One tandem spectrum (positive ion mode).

dict(spectrum=1, selected_ion_mz=178.1076, charge_state="1+", x=[83.0492,88.0217,90.9478,101.0598,111.0440,113.9638,119.0493,129.0546,131.9743,141.9587,143.0703,149.9846,159.9694], intensity=[12,7,4,12,48,17,7,100,17,9,74,5,8], label=["C5H7O+ loss of C2H9NO3","","","C5H9O2+ loss of C2H7NO2","C6H7O2+ loss of CH9NO2","","","C6H9O3+ loss of CH7NO","","","C7H11O3+ loss of H2O + NH3","",""])
Assignment: Likely formula C7H12O4 ([M+NH4]+, ion C7H16NO4+). Confidence 0.99. Observed at 3.0 min.
Candidates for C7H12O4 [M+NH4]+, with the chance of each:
- 0.36 Methyl hexanedioate, COC(=O)CCCCC(=O)O
- 0.05 pimelic acid, O=C(O)CCCCCC(=O)O
- 0.59 not listed

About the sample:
Organism: Serratia plymuthica
Mass spectrometer: Q-Exactive
Preparation in this study: Extracts from PDA agar plates; untargeted LC-MS/MS on a Q-Exactive.
Run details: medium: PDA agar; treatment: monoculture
Dataset: Fusarium - Serratia Interaction
Tags: Fusarium, Serratia, Microbial Interaction, Non-targted Metabolomics
Accession: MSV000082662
